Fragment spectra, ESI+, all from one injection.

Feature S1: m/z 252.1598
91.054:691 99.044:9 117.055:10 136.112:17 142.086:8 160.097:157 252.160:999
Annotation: Composition C14H22NO3+; not identified further. Likely class: Benzene and substituted derivatives. Estimated probability 0.99. tR 43 s.
Peak formulas, by exact mass: 252.160 C14H22NO3+ (precursor); 160.097 C7H14NO3+ (loss of C7H8); 91.054 C7H7+ (loss of C7H15NO3)

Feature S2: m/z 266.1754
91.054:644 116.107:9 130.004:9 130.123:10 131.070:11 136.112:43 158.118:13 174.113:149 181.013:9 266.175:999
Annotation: Composition C15H24NO3+; not identified further. Estimated probability 1.00. tR 64 s.
Peak formulas, by exact mass: 266.175 C15H24NO3+ (precursor); 174.113 C8H16NO3+ (loss of C7H8); 136.112 C9H14N+ (loss of C6H10O3); 91.054 C7H7+ (loss of C8H17NO3)

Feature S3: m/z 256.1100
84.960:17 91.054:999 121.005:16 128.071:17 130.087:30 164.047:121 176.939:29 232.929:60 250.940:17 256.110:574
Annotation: Composition C13H19ClNO2+; not identified further. Estimated probability 0.93. tR 77 s.
Peak formulas, by exact mass: 256.110 C13H19ClNO2+ (precursor); 164.047 C6H11ClNO2+ (loss of C7H8); 91.054 C7H7+ (loss of C6H12ClNO2)

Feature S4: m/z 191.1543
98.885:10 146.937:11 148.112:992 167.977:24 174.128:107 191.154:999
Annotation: Tentative composition C12H19N2+. Estimated probability 0.62. tR 79 s.
Peak formulas, by exact mass: 191.154 C12H19N2+ (precursor); 174.128 C12H16N+ (loss of NH3); 148.112 C10H14N+ (loss of C2H5N)

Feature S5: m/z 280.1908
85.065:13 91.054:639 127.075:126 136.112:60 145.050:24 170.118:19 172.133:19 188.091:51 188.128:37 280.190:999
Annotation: Tentative composition C16H26NO3+. Estimated probability 0.82. tR 90 s.
Peak formulas, by exact mass: 280.190 C16H26NO3+ (precursor); 188.128 C9H18NO3+ (loss of C7H8); 136.112 C9H14N+ (loss of C7H12O3); 127.075 C7H11O2+ (loss of C9H15NO); 91.054 C7H7+ (loss of C9H19NO3)

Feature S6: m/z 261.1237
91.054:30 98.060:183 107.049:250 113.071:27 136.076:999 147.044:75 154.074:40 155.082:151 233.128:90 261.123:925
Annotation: Formula C14H16N2O3, ion [M+H]+. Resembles cyclo(tyrosyl-prolyl) (O=C1C(Cc2ccc(O)cc2)N=C(O)C2CCCN12) but not peak for peak; possibly an isomer. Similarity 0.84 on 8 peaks. tR 90 s.
Peak formulas, by exact mass: 261.123 C14H17N2O3+ (precursor); 233.128 C13H17N2O2+ (loss of CO); 155.082 C7H11N2O2+ (loss of C7H6O); 147.044 C9H7O2+ (loss of C5H10N2O); 136.076 C8H10NO+ (loss of C6H7NO2); 113.071 C5H9N2O+ (loss of C9H8O2); 107.049 C7H7O+ (loss of C7H10N2O2); 98.060 C5H8NO+ (loss of C9H9NO2)

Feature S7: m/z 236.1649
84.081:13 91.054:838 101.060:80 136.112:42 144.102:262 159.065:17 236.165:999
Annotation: Ion C14H22NO2+, likely [M]+ of C14H22NO2; structure open. Estimated probability 0.72. tR 92 s.
Peak formulas, by exact mass: 236.165 C14H22NO2+ (precursor); 144.102 C7H14NO2+ (loss of C7H8); 136.112 C9H14N+ (loss of C5H8O2); 101.060 C5H9O2+ (loss of C9H13N); 91.054 C7H7+ (loss of C7H15NO2)
Structure candidates for C14H22NO2 [M]+, most likely first: 0.17 C[N+](C)(CCCCC(=O)O)Cc1ccccc1 (in silico); 0.83 none of these

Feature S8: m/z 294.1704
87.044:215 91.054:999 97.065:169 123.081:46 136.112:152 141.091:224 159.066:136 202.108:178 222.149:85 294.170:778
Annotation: Composition C16H24NO4+; not identified further. Likely class: Benzene and substituted derivatives. Estimated probability 0.97. tR 111 s.
Peak formulas, by exact mass: 294.170 C16H24NO4+ (precursor); 222.149 C13H20NO2+ (loss of C3H4O2); 202.108 C9H16NO4+ (loss of C7H8); 159.066 C7H11O4+ (loss of C9H13N); 141.091 C8H13O2+ (loss of C8H11NO2); 136.112 C9H14N+ (loss of C7H10O4); 123.081 C8H11O+ (loss of C8H13NO3); 97.065 C6H9O+ (loss of C10H15NO3); 91.054 C7H7+; 87.044 C4H7O2+

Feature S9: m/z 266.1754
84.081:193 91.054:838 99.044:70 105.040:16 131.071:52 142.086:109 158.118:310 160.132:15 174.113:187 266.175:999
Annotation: Composition C15H24NO3+; not identified further. Estimated probability 1.00. tR 113 s.
Peak formulas, by exact mass: 266.175 C15H24NO3+ (precursor); 174.113 C8H16NO3+ (loss of C7H8); 158.118 C8H16NO2+ (loss of C7H8O); 142.086 C7H12NO2+ (loss of C8H12O); 131.071 C6H11O3+ (loss of C9H13N); 99.044 C5H7O2+ (loss of C10H17NO); 91.054 C7H7+ (loss of C8H17NO3); 84.081 C5H10N+ (loss of C10H14O3)

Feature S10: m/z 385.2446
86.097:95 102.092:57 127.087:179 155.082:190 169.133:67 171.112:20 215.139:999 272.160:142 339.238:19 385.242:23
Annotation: Ion C18H33N4O5+, likely [M+H]+ of C18H32N4O5; structure open. Estimated probability 1.00. tR 119 s.
Peak formulas, by exact mass: 385.242 C18H33N4O5+ (precursor); 272.160 C12H22N3O4+ (loss of C6H11NO); 215.139 C10H19N2O3+ (loss of C8H14N2O2); 169.133 C9H17N2O+; 155.082 C7H11N2O2+; 127.087 C6H11N2O+; 102.092 C5H12NO+; 86.097 C5H12N+
Structure candidates for C18H32N4O5 [M+H]+, most likely first: 0.11 CCC(C)C(N)C(=O)NCC(=O)N1CCCC1C(=O)NC(C(=O)O)C(C)C (in silico); 0.11 CC(C)CC(N)C(=O)NCC(=O)N1CCCC1C(=O)NC(C(=O)O)C(C)C (in silico); 0.78 none of these

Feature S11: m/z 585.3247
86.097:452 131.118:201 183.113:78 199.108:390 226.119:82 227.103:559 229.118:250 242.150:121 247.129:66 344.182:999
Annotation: Ion C26H45N6O9+, likely [M+H]+ of C26H44N6O9; structure open. Estimated probability 0.97. tR 120 s.
Peak formulas, by exact mass: 344.182 C15H26N3O6+; 247.129 C10H19N2O5+; 242.150 C11H20N3O3+; 229.118 C10H17N2O4+; 226.119 C10H16N3O3+; 199.108 C9H15N2O3+; 183.113 C9H15N2O2+; 131.118 C6H15N2O+; 86.097 C5H12N+
Structure candidates for C26H44N6O9 [M+H]+, most likely first: 0.11 CC(C)CC(N)C(=O)NC(CCC(N)=O)C(=O)N1CCCC1C(=O)NC(CCC(=O)O)C(=O)NC(C(=O)O)C(C)C (in silico); 0.07 CCC(C)C(N)C(=O)NC(CCC(N)=O)C(=O)N1CCCC1C(=O)NC(CCC(=O)O)C(=O)NC(C(=O)O)C(C)C (in silico); 0.82 none of these

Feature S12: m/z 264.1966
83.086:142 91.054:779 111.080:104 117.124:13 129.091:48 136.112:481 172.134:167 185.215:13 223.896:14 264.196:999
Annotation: Composition C16H26NO2+; not identified further. Estimated probability 0.99. tR 122 s.
Peak formulas, by exact mass: 264.196 C16H26NO2+ (precursor); 172.134 C9H18NO2+ (loss of C7H8); 136.112 C9H14N+ (loss of C7H12O2); 129.091 C7H13O2+ (loss of C9H13N); 111.080 C7H11O+ (loss of C9H15NO); 91.054 C7H7+ (loss of C9H19NO2); 83.086 C6H11+ (loss of C10H15NO2)

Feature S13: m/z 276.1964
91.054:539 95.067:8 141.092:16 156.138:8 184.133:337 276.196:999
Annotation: Composition C17H26NO2+; not identified further. Likely class: Benzene and substituted derivatives. Estimated probability 0.99. tR 127 s.
Peak formulas, by exact mass: 276.196 C17H26NO2+ (precursor); 184.133 C10H18NO2+ (loss of C7H8); 91.054 C7H7+ (loss of C10H19NO2)

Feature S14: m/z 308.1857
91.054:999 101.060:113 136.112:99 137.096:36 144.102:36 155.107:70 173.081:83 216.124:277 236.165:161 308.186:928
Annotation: Composition C17H26NO4+; not identified further. Likely class: Benzene and substituted derivatives. Estimated probability 0.99. tR 132 s.
Peak formulas, by exact mass: 308.186 C17H26NO4+ (precursor); 236.165 C14H22NO2+ (loss of C3H4O2); 216.124 C10H18NO4+ (loss of C7H8); 173.081 C8H13O4+ (loss of C9H13N); 155.107 C9H15O2+ (loss of C8H11NO2); 136.112 C9H14N+ (loss of C8H12O4); 101.060 C5H9O2+; 91.054 C7H7+

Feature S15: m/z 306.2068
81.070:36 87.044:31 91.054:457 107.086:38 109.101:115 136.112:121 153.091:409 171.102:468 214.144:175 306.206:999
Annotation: Composition C18H28NO3+; not identified further. Likely class: Benzene and substituted derivatives. Estimated probability 0.99. tR 135 s.
Peak formulas, by exact mass: 306.206 C18H28NO3+ (precursor); 214.144 C11H20NO3+ (loss of C7H8); 171.102 C9H15O3+ (loss of C9H13N); 153.091 C9H13O2+ (loss of C9H15NO); 136.112 C9H14N+ (loss of C9H14O3); 109.101 C8H13+ (loss of C10H15NO3); 107.086 C8H11+ (loss of C10H17NO3); 91.054 C7H7+; 87.044 C4H7O2+; 81.070 C6H9+

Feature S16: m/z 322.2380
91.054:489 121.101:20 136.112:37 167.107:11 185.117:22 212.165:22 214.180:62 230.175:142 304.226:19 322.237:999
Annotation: Composition C19H32NO3+; not identified further. Estimated probability 1.00. tR 141 s.
Peak formulas, by exact mass: 322.237 C19H32NO3+ (precursor); 230.175 C12H24NO3+ (loss of C7H8); 214.180 C12H24NO2+ (loss of C7H8O); 212.165 C12H22NO2+ (loss of C7H10O); 185.117 C10H17O3+ (loss of C9H15N); 136.112 C9H14N+ (loss of C10H18O3); 121.101 C9H13+; 91.054 C7H7+

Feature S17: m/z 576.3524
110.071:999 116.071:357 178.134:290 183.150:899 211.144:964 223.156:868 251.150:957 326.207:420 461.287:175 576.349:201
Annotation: Ion C28H46N7O6+, likely [M+H]+ of C28H45N7O6; structure open. Likely class: Polypeptides. Estimated probability 0.99. tR 142 s.
Peak formulas, by exact mass: 576.349 C28H46N7O6+ (precursor); 461.287 C23H37N6O4+ (loss of C5H9NO2); 223.156 C11H19N4O+; 211.144 C11H19N2O2+; 183.150 C10H19N2O+; 178.134 C10H16N3+; 116.071 C5H10NO2+; 110.071 C5H8N3+
Structure candidates for C28H45N7O6 [M+H]+, most likely first: 0.30 CC(C)CC(NC(=O)C1CCCN1C(=O)C(CC(C)C)NC(=O)C(N)Cc1cnc[nH]1)C(=O)N1CCCC1C(=O)O; 0.04 CC(C)CC(N)C(=O)NC(Cc1cnc[nH]1)C(=O)N1CCCC1C(=O)NC(CC(C)C)C(=O)N1CCCC1C(=O)O (in silico); 0.66 none of these

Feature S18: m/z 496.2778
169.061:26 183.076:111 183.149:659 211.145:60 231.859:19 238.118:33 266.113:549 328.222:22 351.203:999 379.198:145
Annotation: Ion C23H38N5O7+, likely [M+H]+ of C23H37N5O7; structure open. Estimated probability 0.97. tR 143 s.
Peak formulas, by exact mass: 379.198 C18H27N4O5+ (loss of C5H11NO2); 351.203 C17H27N4O4+ (loss of C6H11NO3); 266.113 C12H16N3O4+; 211.145 C11H19N2O2+; 183.149 C10H19N2O+; 183.076 C8H11N2O3+
Structure candidates for C23H37N5O7 [M+H]+, most likely first: 0.15 CCC(C)C(NC(=O)C1CCCN1C(=O)CNC(=O)C1CCC(=O)N1)C(=O)NC(C(=O)O)C(C)C (in silico); 0.04 CC(C)CC(NC(=O)C1CCCN1C(=O)CNC(=O)C1CCC(=O)N1)C(=O)NC(C(=O)O)C(C)C (in silico); 0.81 none of these

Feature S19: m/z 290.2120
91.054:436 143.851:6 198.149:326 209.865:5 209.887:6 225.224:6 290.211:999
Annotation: Ion C18H28NO2+, likely [M+H]+ of C18H27NO2; structure open. Estimated probability 0.97. tR 149 s.
Peak formulas, by exact mass: 290.211 C18H28NO2+ (precursor); 198.149 C11H20NO2+ (loss of C7H8); 91.054 C7H7+ (loss of C11H21NO2)
Structure candidates, most likely first: 0.30 Caramiphen, CCN(CC)CCOC(=O)C1(c2ccccc2)CCCC1 as [M+H]+; 0.04 benzyl-diethyl-[2-(2-methylprop-2-enoyloxy)propyl]azanium, C=C(C)C(=O)OC(C)C[N+](CC)(CC)Cc1ccccc1 as [M]+; 0.66 none of these

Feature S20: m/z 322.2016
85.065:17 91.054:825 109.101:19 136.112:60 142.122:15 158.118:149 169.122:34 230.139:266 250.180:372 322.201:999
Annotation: Composition C18H28NO4+; not identified further. Estimated probability 0.97. tR 149 s.
Peak formulas, by exact mass: 322.201 C18H28NO4+ (precursor); 250.180 C15H24NO2+ (loss of C3H4O2); 230.139 C11H20NO4+ (loss of C7H8); 169.122 C10H17O2+ (loss of C8H11NO2); 158.118 C8H16NO2+ (loss of C10H12O2); 136.112 C9H14N+ (loss of C9H14O4); 91.054 C7H7+

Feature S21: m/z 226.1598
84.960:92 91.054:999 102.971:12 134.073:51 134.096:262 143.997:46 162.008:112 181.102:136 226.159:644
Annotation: Composition C16H20N+; not identified further. Likely class: Benzene and substituted derivatives. Estimated probability 1.00. tR 150 s.
Peak formulas, by exact mass: 226.159 C16H20N+ (precursor); 181.102 C14H13+ (loss of C2H7N); 134.096 C9H12N+ (loss of C7H8); 91.054 C7H7+ (loss of C9H13N)

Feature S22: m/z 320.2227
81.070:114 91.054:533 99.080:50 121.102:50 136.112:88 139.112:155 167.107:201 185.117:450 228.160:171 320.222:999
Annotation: Composition C19H30NO3+; not identified further. Estimated probability 1.00. tR 152 s.
Peak formulas, by exact mass: 320.222 C19H30NO3+ (precursor); 228.160 C12H22NO3+ (loss of C7H8); 185.117 C10H17O3+ (loss of C9H13N); 167.107 C10H15O2+ (loss of C9H15NO); 139.112 C9H15O+ (loss of C10H15NO2); 136.112 C9H14N+ (loss of C10H16O3); 121.102 C9H13+ (loss of C10H17NO3); 99.080 C6H11O+; 91.054 C7H7+; 81.070 C6H9+

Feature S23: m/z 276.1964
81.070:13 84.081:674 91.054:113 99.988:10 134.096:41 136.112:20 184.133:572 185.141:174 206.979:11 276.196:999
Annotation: Composition C17H26NO2+; not identified further. Estimated probability 0.98. tR 152 s.
Peak formulas, by exact mass: 276.196 C17H26NO2+ (precursor); 184.133 C10H18NO2+ (loss of C7H8); 134.096 C9H12N+ (loss of C8H14O2); 91.054 C7H7+ (loss of C10H19NO2); 84.081 C5H10N+ (loss of C12H16O2)

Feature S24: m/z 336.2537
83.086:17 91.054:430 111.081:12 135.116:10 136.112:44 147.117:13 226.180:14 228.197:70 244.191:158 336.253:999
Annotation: Composition C20H34NO3+; not identified further. Estimated probability 1.00. tR 157 s.
Peak formulas, by exact mass: 336.253 C20H34NO3+ (precursor); 244.191 C13H26NO3+ (loss of C7H8); 228.197 C13H26NO2+ (loss of C7H8O); 136.112 C9H14N+; 91.054 C7H7+

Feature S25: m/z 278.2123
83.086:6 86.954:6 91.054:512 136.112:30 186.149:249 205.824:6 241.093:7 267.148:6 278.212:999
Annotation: Composition C17H28NO2+; not identified further. Estimated probability 1.00. tR 161 s.
Peak formulas, by exact mass: 278.212 C17H28NO2+ (precursor); 186.149 C10H20NO2+ (loss of C7H8); 136.112 C9H14N+ (loss of C8H14O2); 91.054 C7H7+ (loss of C10H21NO2)

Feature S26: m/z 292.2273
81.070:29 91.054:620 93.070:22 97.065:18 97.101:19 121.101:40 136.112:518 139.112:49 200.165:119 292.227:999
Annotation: Ion C18H30NO2+, likely [M]+ of C18H30NO2; structure open. Estimated probability 0.73. tR 164 s.
Peak formulas, by exact mass: 292.227 C18H30NO2+ (precursor); 200.165 C11H22NO2+ (loss of C7H8); 139.112 C9H15O+ (loss of C9H15NO); 136.112 C9H14N+ (loss of C9H16O2); 121.101 C9H13+ (loss of C9H17NO2); 91.054 C7H7+; 81.070 C6H9+

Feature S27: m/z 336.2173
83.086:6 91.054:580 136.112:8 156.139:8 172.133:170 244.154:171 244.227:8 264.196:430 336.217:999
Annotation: Composition C19H30NO4+; not identified further. Likely class: Benzene and substituted derivatives. Estimated probability 0.96. tR 168 s.
Peak formulas, by exact mass: 336.217 C19H30NO4+ (precursor); 264.196 C16H26NO2+ (loss of C3H4O2); 244.154 C12H22NO4+ (loss of C7H8); 172.133 C9H18NO2+ (loss of C10H12O2); 91.054 C7H7+

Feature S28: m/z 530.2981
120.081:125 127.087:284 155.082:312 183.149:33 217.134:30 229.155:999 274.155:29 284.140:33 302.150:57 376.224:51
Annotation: Ion C27H40N5O6+, likely [M+H]+ of C27H39N5O6; structure open. Likely class: Polypeptides. Estimated probability 0.98. tR 170 s.
Peak formulas, by exact mass: 376.224 C20H30N3O4+ (loss of C7H10N2O2); 302.150 C16H20N3O3+; 229.155 C11H21N2O3+; 155.082 C7H11N2O2+; 127.087 C6H11N2O+; 120.081 C8H10N+
Structure candidates for C27H39N5O6 [M+H]+, most likely first: 0.49 CCC(C)C(NC(=O)C1CCCN1C(=O)C(Cc1ccccc1)NC(=O)C1CCCN1C(=O)CN)C(=O)O; 0.21 CC(C)CC(NC(=O)C1CCCN1C(=O)C(Cc1ccccc1)NC(=O)C1CCCN1C(=O)CN)C(=O)O; 0.30 none of these

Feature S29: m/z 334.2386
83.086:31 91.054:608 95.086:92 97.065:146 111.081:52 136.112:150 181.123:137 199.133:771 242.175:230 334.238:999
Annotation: Composition C20H32NO3+; not identified further. Estimated probability 1.00. tR 170 s.
Peak formulas, by exact mass: 334.238 C20H32NO3+ (precursor); 242.175 C13H24NO3+ (loss of C7H8); 199.133 C11H19O3+ (loss of C9H13N); 181.123 C11H17O2+ (loss of C9H15NO); 136.112 C9H14N+ (loss of C11H18O3); 111.081 C7H11O+; 97.065 C6H9O+; 95.086 C7H11+; 91.054 C7H7+; 83.086 C6H11+
Structure candidates for C20H32NO3 [M]+, most likely first: 0.11 C[N+](C)(CCCCC(=O)CCCCCC(=O)O)Cc1ccccc1 (in silico); 0.89 none of these

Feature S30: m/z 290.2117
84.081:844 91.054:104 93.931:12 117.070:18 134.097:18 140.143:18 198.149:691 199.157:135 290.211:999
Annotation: Composition C18H28NO2+; not identified further. Estimated probability 0.97. tR 172 s.
Peak formulas, by exact mass: 290.211 C18H28NO2+ (precursor); 198.149 C11H20NO2+ (loss of C7H8); 91.054 C7H7+ (loss of C11H21NO2); 84.081 C5H10N+

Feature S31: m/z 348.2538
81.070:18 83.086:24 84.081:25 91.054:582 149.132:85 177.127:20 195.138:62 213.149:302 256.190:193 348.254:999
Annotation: Composition C21H34NO3+; not identified further. Estimated probability 1.00. tR 179 s.
Peak formulas, by exact mass: 348.254 C21H34NO3+ (precursor); 256.190 C14H26NO3+ (loss of C7H8); 213.149 C12H21O3+ (loss of C9H13N); 195.138 C12H19O2+ (loss of C9H15NO); 149.132 C11H17+ (loss of C10H17NO3); 91.054 C7H7+; 84.081 C5H10N+; 83.086 C6H11+

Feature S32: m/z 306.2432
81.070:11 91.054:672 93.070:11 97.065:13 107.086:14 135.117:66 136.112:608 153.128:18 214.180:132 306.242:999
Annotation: Composition C19H32NO2+; not identified further. Estimated probability 1.00. tR 183 s.
Peak formulas, by exact mass: 306.242 C19H32NO2+ (precursor); 214.180 C12H24NO2+ (loss of C7H8); 136.112 C9H14N+ (loss of C10H18O2); 135.117 C10H15+ (loss of C9H17NO2); 91.054 C7H7+

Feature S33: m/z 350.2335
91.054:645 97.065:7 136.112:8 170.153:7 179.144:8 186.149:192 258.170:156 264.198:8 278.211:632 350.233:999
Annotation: Tentative composition C20H32NO4+. Estimated probability 0.83. tR 185 s.
Peak formulas, by exact mass: 350.233 C20H32NO4+ (precursor); 278.211 C17H28NO2+ (loss of C3H4O2); 258.170 C13H24NO4+ (loss of C7H8); 186.149 C10H20NO2+ (loss of C10H12O2); 91.054 C7H7+

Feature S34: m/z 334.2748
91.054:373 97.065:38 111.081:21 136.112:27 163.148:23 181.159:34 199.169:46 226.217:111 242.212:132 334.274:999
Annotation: Ion C21H36NO2+, likely [M]+ of C21H36NO2; structure open. Estimated probability 0.76. tR 186 s.
Peak formulas, by exact mass: 334.274 C21H36NO2+ (precursor); 242.212 C14H28NO2+ (loss of C7H8); 226.217 C14H28NO+ (loss of C7H8O); 199.169 C12H23O2+ (loss of C9H13N); 181.159 C12H21O+ (loss of C9H15NO); 163.148 C12H19+ (loss of C9H17NO2); 136.112 C9H14N+ (loss of C12H22O2); 111.081 C7H11O+; 97.065 C6H9O+; 91.054 C7H7+

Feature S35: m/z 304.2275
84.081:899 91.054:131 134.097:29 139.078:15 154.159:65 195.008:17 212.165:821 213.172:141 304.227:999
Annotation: Composition C19H30NO2+; not identified further. Estimated probability 0.97. tR 191 s.
Peak formulas, by exact mass: 304.227 C19H30NO2+ (precursor); 212.165 C12H22NO2+ (loss of C7H8); 154.159 C10H20N+ (loss of C9H10O2); 91.054 C7H7+; 84.081 C5H10N+

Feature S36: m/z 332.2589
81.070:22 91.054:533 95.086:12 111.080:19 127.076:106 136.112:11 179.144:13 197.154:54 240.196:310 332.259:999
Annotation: Composition C21H34NO2+; not identified further. Likely class: Benzene and substituted derivatives. Estimated probability 1.00. tR 197 s.
Peak formulas, by exact mass: 332.259 C21H34NO2+ (precursor); 240.196 C14H26NO2+ (loss of C7H8); 197.154 C12H21O2+ (loss of C9H13N); 127.076 C7H11O2+; 91.054 C7H7+; 81.070 C6H9+

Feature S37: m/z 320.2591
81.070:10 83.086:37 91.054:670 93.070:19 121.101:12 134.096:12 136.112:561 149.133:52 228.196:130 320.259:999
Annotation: Ion C20H34NO2+, likely [M+H]+ of C20H33NO2; structure open. Estimated probability 0.83. tR 202 s.
Peak formulas, by exact mass: 320.259 C20H34NO2+ (precursor); 228.196 C13H26NO2+ (loss of C7H8); 149.133 C11H17+ (loss of C9H17NO2); 136.112 C9H14N+ (loss of C11H20O2); 91.054 C7H7+; 83.086 C6H11+

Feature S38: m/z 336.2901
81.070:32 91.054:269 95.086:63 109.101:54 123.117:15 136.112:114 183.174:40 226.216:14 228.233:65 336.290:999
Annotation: Composition C21H38NO2+; not identified further. Likely class: Benzene and substituted derivatives. Estimated probability 0.99. tR 214 s.
Peak formulas, by exact mass: 336.290 C21H38NO2+ (precursor); 228.233 C14H30NO+ (loss of C7H8O); 226.216 C14H28NO+ (loss of C7H10O); 183.174 C12H23O+ (loss of C9H15NO); 136.112 C9H14N+; 123.117 C9H15+; 109.101 C8H13+; 95.086 C7H11+; 91.054 C7H7+; 81.070 C6H9+

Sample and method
Source: Cucumis melo
Instrument: Q Exactive
Time: 5 days
Material: root, start section
Project: bacterized roots
Tags: Bacterized melon roots
MassIVE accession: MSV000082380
